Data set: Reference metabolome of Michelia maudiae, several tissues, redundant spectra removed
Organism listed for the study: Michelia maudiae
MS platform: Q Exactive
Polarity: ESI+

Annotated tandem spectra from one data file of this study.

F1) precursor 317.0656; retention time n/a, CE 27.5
	65.0393,1
	69.9438,1
	81.0704,1
	92.0262,2 [C6H4O+•]
	93.0340,2 [C6H5O+]
	95.0860,1
	121.0288,2 [C7H5O2+]
	126.0312,1
	139.0388,2 [C7H7O3+]
	147.0441,1 [C9H7O2+]
	151.0387,1 [C8H7O3+]
	153.0182,14 [C7H5O4+]
	165.0184,1 [C8H5O4+]
	200.0472,1
	201.0544,1 [C12H9O3+]
	203.0334,1 [C11H7O4+]
	217.0493,2 [C12H9O4+]
	218.0574,1
	228.0414,3 [C13H8O4+•]
	229.0495,6 [C13H9O4+ (loss of C3H4O3)]
	231.0286,1
	245.0443,3 [C13H9O5+ (loss of C3H4O2)]
	246.0525,3 [C13H10O5+•]
	257.0445,4 [C14H9O5+ (loss of C2H4O2)]
	260.0315,1
	273.0394,3 [C14H9O6+ (loss of C2H4O)]
	274.0472,6 [C14H10O6+•]
	284.0325,1
	285.0392,7 [C15H9O6+ (loss of CH4O)]
	302.0420,19 [C15H10O7+•]
	317.0654,100 [C16H13O7+ (precursor)]
-> Ion formula C16H13O7+; adduct and structure open. Class: Flavonoids.

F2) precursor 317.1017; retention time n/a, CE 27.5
	89.0391,5 [C7H5+]
	107.0495,4
	117.0338,8 [C8H5O+]
	135.0441,19 [C8H7O2+]
	145.0283,12 [C9H5O2+]
	153.0181,14 [C7H5O4+]
	163.0389,100 [C9H7O3+]
	229.0493,6 [C13H9O4+ (loss of C4H8O2)]
	257.0443,4 [C14H9O5+ (loss of C3H8O)]
	273.0389,3
	274.0470,6
	285.0394,7
	302.0419,19
-> Ion C17H17O6+, likely [M+H]+ of C17H16O6; structure open.

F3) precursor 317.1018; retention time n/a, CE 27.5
	89.0391,6 [C7H5+]
	107.0496,3
	117.0337,8 [C8H5O+]
	135.0441,18 [C8H7O2+]
	145.0284,13 [C9H5O2+]
	153.0182,7 [C7H5O4+]
	163.0390,100 [C9H7O3+]
	274.0469,3
	285.0393,3
	302.0419,10
-> Ion C17H17O6+, likely [M+H]+ of C17H16O6; structure open.

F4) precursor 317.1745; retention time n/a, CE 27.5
	71.0499,7 [C4H7O+]
	79.0549,4 [C6H7+]
	81.0706,14 [C6H9+]
	91.0547,10 [C7H7+]
	93.0704,12 [C7H9+]
	107.0859,11 [C8H11+]
	119.0494,23 [C8H7O+]
	135.1169,13 [C10H15+]
	147.0441,100 [C9H7O2+]
	153.1274,15 [C10H17O+]
	317.1750,6 [C19H25O4+ (precursor)]
-> Ion C19H25O4+, likely [M+H]+ of C19H24O4; structure open.

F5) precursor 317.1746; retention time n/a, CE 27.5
	71.0499,4 [C4H7O+]
	81.0705,8 [C6H9+]
	91.0548,10 [C7H7+]
	93.0704,11 [C7H9+]
	107.0859,11 [C8H11+]
	119.0494,23 [C8H7O+]
	135.1169,11 [C10H15+]
	147.0440,100 [C9H7O2+]
	153.1274,9 [C10H17O+]
-> Ion C19H25O4+, likely [M+H]+ of C19H24O4; structure open.

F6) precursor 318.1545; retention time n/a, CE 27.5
	55.0187,3
	57.0343,5 [C3H5O+]
	61.0291,11 [C2H5O2+]
	69.0343,17 [C4H5O+]
	73.0290,4 [C3H5O2+]
	81.0342,7 [C5H5O+]
	85.0290,100 [C4H5O2+]
	91.0397,7 [C3H7O3+]
	97.0287,23 [C5H5O2+]
	99.0446,4
	109.0287,8 [C6H5O2+]
	121.0650,71 [C8H9O+]
	127.0390,22 [C6H7O3+]
	145.0495,41 [C6H9O4+]
	156.1019,5 [C8H14NO2+]
	163.0603,14 [C6H11O5+]
	180.0864,25 [C6H14NO5+]
	187.0754,10 [C12H11O2+]
	205.0860,9 [C12H13O3+]
	229.0869,5 [C14H13O3+ (loss of H11NO4)]
	237.0273,3
	247.0965,5 [C14H15O4+ (loss of H9NO3)]
	318.1544,6 [C14H24NO7+ (precursor)]
-> Ion formula C14H24NO7+; adduct and structure open.

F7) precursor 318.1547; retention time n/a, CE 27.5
	57.0344,4 [C3H5O+]
	61.0292,9 [C2H5O2+]
	69.0343,14 [C4H5O+]
	70.0659,8
	73.0290,4
	81.0341,7 [C5H5O+]
	85.0290,77 [C4H5O2+]
	91.0395,5 [C3H7O3+]
	91.0546,4 [C7H7+]
	93.0704,6 [C7H9+]
	97.0289,18 [C5H5O2+]
	99.0444,4
	107.0495,4
	109.0287,5 [C6H5O2+]
	111.0442,6 [C6H7O2+]
	121.0650,100 [C8H9O+]
	127.0391,19 [C6H7O3+]
	138.0913,17
	139.0388,14 [C7H7O3+]
	145.0496,28 [C6H9O4+]
	163.0603,6 [C6H11O5+]
	181.0500,6
	187.0751,9 [C12H11O2+]
	205.0857,10 [C12H13O3+]
	229.0862,4
	247.0968,6 [C14H15O4+ (loss of H9NO3)]
	265.1071,4
-> Ion formula C14H24NO7+; adduct and structure open. Class: Organooxygen compounds.

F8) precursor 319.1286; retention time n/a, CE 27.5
	212.0938,5
	213.1017,5 [C13H13N2O+]
	226.1099,11 [C14H14N2O+•]
	227.1177,13 [C14H15N2O+ (loss of C2H4O4)]
	228.1017,4 [C14H14NO2+ (loss of C2H5NO3)]
	255.1126,7 [C15H15N2O2+ (loss of CH2O2 + H2O)]
	270.0998,18 [C15H14N2O3+•]
	272.1152,17 [C15H16N2O3+•]
	273.1230,11 [C15H17N2O3+ (loss of CH2O2)]
	283.1076,7 [C16H15N2O3+ (loss of 2 H2O)]
	301.1182,100 [C16H17N2O4+ (loss of H2O)]
	302.1211,5
	319.1287,49 [C16H19N2O5+ (precursor)]
-> Ion C16H19N2O5+, likely [M+H]+ of C16H18N2O5; structure open.

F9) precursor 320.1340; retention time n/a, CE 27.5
	70.0659,9 [C4H8N+]
	84.0449,3
	85.0291,7 [C4H5O2+]
	94.0655,6 [C6H8N+]
	96.0449,7 [C5H6NO+]
	98.0605,9 [C5H8NO+]
	109.0288,5 [C6H5O2+]
	112.0757,4
	114.0553,15 [C5H8NO2+]
	123.0443,7 [C7H7O2+]
	138.0912,7 [C8H12NO+]
	140.0706,51 [C7H10NO2+]
	141.0547,4 [C7H9O3+]
	158.0812,100 [C7H12NO3+]
	240.1231,4
	258.1338,7 [C12H20NO5+ (loss of CH2O3)]
	302.1226,3
-> Ion formula C13H22NO8+; adduct and structure open.

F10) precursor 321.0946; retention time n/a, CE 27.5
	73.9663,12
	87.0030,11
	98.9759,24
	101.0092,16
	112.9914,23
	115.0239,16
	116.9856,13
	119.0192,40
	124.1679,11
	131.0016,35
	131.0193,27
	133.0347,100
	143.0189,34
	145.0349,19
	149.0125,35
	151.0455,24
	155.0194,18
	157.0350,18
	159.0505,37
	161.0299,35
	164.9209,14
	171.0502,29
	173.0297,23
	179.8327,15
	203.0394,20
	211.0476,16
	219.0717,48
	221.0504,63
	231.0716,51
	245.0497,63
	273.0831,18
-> No confident match or formula.

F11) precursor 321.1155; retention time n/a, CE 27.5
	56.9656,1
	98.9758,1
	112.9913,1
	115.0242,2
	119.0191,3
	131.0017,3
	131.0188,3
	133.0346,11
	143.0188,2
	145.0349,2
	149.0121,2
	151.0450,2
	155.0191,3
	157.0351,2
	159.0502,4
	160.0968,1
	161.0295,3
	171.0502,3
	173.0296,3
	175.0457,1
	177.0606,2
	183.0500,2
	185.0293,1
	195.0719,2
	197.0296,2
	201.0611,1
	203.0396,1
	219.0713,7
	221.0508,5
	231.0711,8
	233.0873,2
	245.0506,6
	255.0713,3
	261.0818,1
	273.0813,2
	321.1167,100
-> No annotation.

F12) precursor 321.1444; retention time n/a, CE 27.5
	67.0550,11 [C5H7+]
	94.0656,13 [C6H8N+]
	98.0605,8 [C5H8NO+]
	108.0811,8 [C7H10N+]
	110.0604,9 [C6H8NO+]
	119.0190,22
	122.0601,11 [C7H8NO+]
	131.0192,20
	138.0549,17 [C7H8NO2+]
	138.0915,20 [C8H12NO+]
	139.0390,10 [C7H7O3+]
	145.0347,15
	147.0437,12 [C9H7O2+]
	156.0654,50 [C7H10NO3+]
	157.0343,8
	166.0863,100 [C9H12NO2+]
	173.0297,15
	195.0503,10
	206.0841,24 [C14H10N2+•]
	211.1233,12 [C14H15N2+]
	221.0503,17
	224.0938,11 [C14H12N2O+•]
	230.1170,8 [C14H16NO2+ (loss of C2H5NO3)]
	231.0506,10
	234.1126,9 [C13H16NO3+ (loss of C3H5NO2)]
	238.1095,10 [C15H14N2O+•]
	239.1174,27 [C15H15N2O+ (loss of CH6O4)]
	249.0602,12
	258.1122,18 [C15H16NO3+ (loss of CH5NO2)]
	262.1080,13 [C14H16NO4+ (loss of C2H5NO)]
	267.1128,52 [C16H15N2O2+ (loss of 3 H2O)]
	276.1231,33 [C15H18NO4+ (loss of CH3NO)]
	285.1233,57 [C16H17N2O3+ (loss of 2 H2O)]
	303.1337,38 [C16H19N2O4+ (loss of H2O)]
	304.1175,29 [C16H18NO5+ (loss of NH3)]
	321.1453,47 [C16H21N2O5+ (precursor)]
-> Ion formula C16H21N2O5+; adduct and structure open.
Chance of each structure for C16H20N2O5 [M+H]+: Cc1ncc(CO)c(Cc2nc(C)c(O)c(CO)c2CO)c1O: 12%; something else: 88%

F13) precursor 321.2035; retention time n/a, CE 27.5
	81.0706,4 [C6H9+]
	93.0703,4 [C7H9+]
	107.0858,3 [C8H11+]
	257.2665,2
	259.2729,3
	261.1826,71 [C15H26NaO2+ (loss of C2H4O2)]
	262.1858,3
	321.2036,100 [C17H30NaO4+ (precursor)]
-> Ion C17H30NaO4+, likely [M+Na]+ of C17H30O4; structure open.

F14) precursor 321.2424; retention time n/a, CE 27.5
	55.0551,21 [C4H7+]
	67.0551,46 [C5H7+]
	69.0344,16 [C4H5O+]
	69.0707,29 [C5H9+]
	79.0549,29 [C6H7+]
	81.0706,100 [C6H9+]
	85.0654,38 [C5H9O+]
	91.0547,23 [C7H7+]
	93.0705,73 [C7H9+]
	95.0497,17 [C6H7O+]
	95.0860,91 [C7H11+]
	97.0653,16 [C6H9O+]
	105.0704,40 [C8H9+]
	107.0860,97 [C8H11+]
	109.1015,79 [C8H13+]
	119.0857,59 [C9H11+]
	121.1014,52 [C9H13+]
	123.1172,29 [C9H15+]
	125.0963,33 [C8H13O+]
	133.1015,31 [C10H13+]
	135.1170,53 [C10H15+]
	137.0598,31 [C8H9O2+]
	143.1067,49 [C8H15O2+]
	147.1168,33 [C11H15+]
	149.1329,18 [C11H17+]
	159.1164,17 [C12H15+]
	161.1329,22 [C12H17+]
	175.1479,31 [C13H19+]
	189.0906,23
	193.1587,16 [C13H21O+]
	237.0282,15
	261.0922,20
	285.2218,16 [C20H29O+ (loss of 2 H2O)]
	289.0851,31
	303.2318,56 [C20H31O2+ (loss of H2O)]
	321.2422,49 [C20H33O3+ (precursor)]
-> Ion formula C20H33O3+; adduct and structure open.

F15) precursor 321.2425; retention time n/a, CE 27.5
	55.0551,21 [C4H7+]
	67.0550,32 [C5H7+]
	69.0343,12 [C4H5O+]
	69.0707,52 [C5H9+]
	79.0549,22 [C6H7+]
	81.0341,12 [C5H5O+]
	81.0705,100 [C6H9+]
	83.0863,14 [C6H11+]
	85.0654,16 [C5H9O+]
	91.0547,13 [C7H7+]
	93.0704,38 [C7H9+]
	95.0861,72 [C7H11+]
	105.0703,26 [C8H9+]
	107.0859,49 [C8H11+]
	109.0651,11 [C7H9O+]
	109.1016,57 [C8H13+]
	111.0444,18 [C6H7O2+]
	119.0858,29 [C9H11+]
	121.1014,36 [C9H13+]
	123.1171,20 [C9H15+]
	125.0596,11 [C7H9O2+]
	133.1013,22 [C10H13+]
	135.1170,23 [C10H15+]
	137.1324,13 [C10H17+]
	145.0283,15
	145.1012,16 [C11H13+]
	147.1169,22 [C11H15+]
	149.1326,12 [C11H17+]
	159.1168,14 [C12H15+]
	161.1326,13 [C12H17+]
	175.1483,10 [C13H19+]
	177.0549,26
	257.2267,11 [C19H29+ (loss of CH2O2 + H2O)]
	285.2213,11 [C20H29O+ (loss of 2 H2O)]
	303.2318,33 [C20H31O2+ (loss of H2O)]
	321.2423,34 [C20H33O3+ (precursor)]
-> Ion formula C20H33O3+; adduct and structure open.

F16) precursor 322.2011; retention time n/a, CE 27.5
	53.0394,28 [C4H5+]
	55.0188,17 [C3H3O+]
	55.0552,23 [C4H7+]
	67.0550,78 [C5H7+]
	69.0708,19 [C5H9+]
	70.0294,20 [C3H4NO+]
	79.0549,69 [C6H7+]
	80.0501,16 [C5H6N+]
	81.0342,69 [C5H5O+]
	81.0706,100 [C6H9+]
	83.0499,26 [C5H7O+]
	91.0548,61 [C7H7+]
	93.0704,66 [C7H9+]
	95.0497,32 [C6H7O+]
	95.0861,50 [C7H11+]
	105.0702,38 [C8H9+]
	107.0495,72 [C7H7O+]
	107.0860,23 [C8H11+]
	108.0811,30 [C7H10N+]
	109.1011,20 [C8H13+]
	117.0702,26 [C9H9+]
	123.0804,26 [C8H11O+]
	126.0551,80 [C6H8NO2+]
	131.0854,25 [C10H11+]
	133.1011,20 [C10H13+]
	135.1168,27 [C10H15+]
	136.0756,18 [C8H10NO+]
	145.0649,19 [C10H9O+]
	148.0763,17 [C9H10NO+]
	159.1164,27 [C12H15+]
	161.0841,22 [C10H11NO+•]
	162.0914,30 [C10H12NO+]
	177.1274,18 [C12H17O+]
	187.1120,24 [C13H15O+]
	286.1808,39 [C18H24NO2+ (loss of 2 H2O)]
	304.1906,85 [C18H26NO3+ (loss of H2O)]
-> Ion formula C18H28NO4+; adduct and structure open.

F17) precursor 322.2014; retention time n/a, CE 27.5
	53.0394,7 [C4H5+]
	55.0551,19 [C4H7+]
	67.0551,32 [C5H7+]
	69.0707,18 [C5H9+]
	70.0293,7 [C3H4NO+]
	79.0549,66 [C6H7+]
	80.0136,9 [C4H2NO+]
	80.0500,10 [C5H6N+]
	81.0342,8 [C5H5O+]
	81.0706,100 [C6H9+]
	83.0497,13 [C5H7O+]
	91.0548,28 [C7H7+]
	93.0705,22 [C7H9+]
	95.0859,22 [C7H11+]
	105.0702,13 [C8H9+]
	106.0658,11 [C7H8N+]
	107.0498,16 [C7H7O+]
	107.0856,13 [C8H11+]
	108.0447,9 [C6H6NO+]
	108.0812,7 [C7H10N+]
	109.0651,48 [C7H9O+]
	109.1017,13 [C8H13+]
	117.0699,12 [C9H9+]
	119.0856,8 [C9H11+]
	126.0552,10 [C6H8NO2+]
	131.0856,9 [C10H11+]
	132.0447,12 [C8H6NO+]
	133.0649,7 [C9H9O+]
	134.0600,13 [C8H8NO+]
	134.0963,8 [C9H12N+]
	145.1012,8 [C11H13+]
	152.1071,22 [C9H14NO+]
	160.0755,7 [C10H10NO+]
	162.0912,8 [C10H12NO+]
	286.1792,16
	304.1908,35 [C18H26NO3+ (loss of H2O)]
-> Ion formula C18H28NO4+; adduct and structure open.

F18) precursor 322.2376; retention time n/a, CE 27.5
	53.0394,7 [C4H5+]
	55.0551,20 [C4H7+]
	67.0551,34 [C5H7+]
	69.0707,61 [C5H9+]
	79.0549,47 [C6H7+]
	80.0501,8 [C5H6N+]
	81.0706,28 [C6H9+]
	83.0861,12 [C6H11+]
	91.0548,30 [C7H7+]
	92.0501,8 [C6H6N+]
	93.0704,29 [C7H9+]
	94.0657,8 [C6H8N+]
	95.0497,8 [C6H7O+]
	95.0860,14 [C7H11+]
	105.0704,11 [C8H9+]
	106.0657,11 [C7H8N+]
	107.0859,11 [C8H11+]
	108.0812,17 [C7H10N+]
	109.1015,5 [C8H13+]
	117.0702,10 [C9H9+]
	118.0658,9 [C8H8N+]
	119.0860,9 [C9H11+]
	120.0813,7 [C8H10N+]
	131.0856,8 [C10H11+]
	132.0809,7 [C9H10N+]
	133.1016,6 [C10H13+]
	134.0968,7 [C9H12N+]
	148.1121,23 [C10H14N+]
	159.1169,6 [C12H15+]
	176.1435,17 [C12H18N+]
	186.1279,6
	204.1381,23 [C13H18NO+]
	222.1488,24 [C13H20NO2+]
	304.2272,100 [C19H30NO2+ (loss of H2O)]
	305.2299,8
	322.2363,6 [C19H32NO3+ (precursor)]
-> Ion formula C19H32NO3+; adduct and structure open.
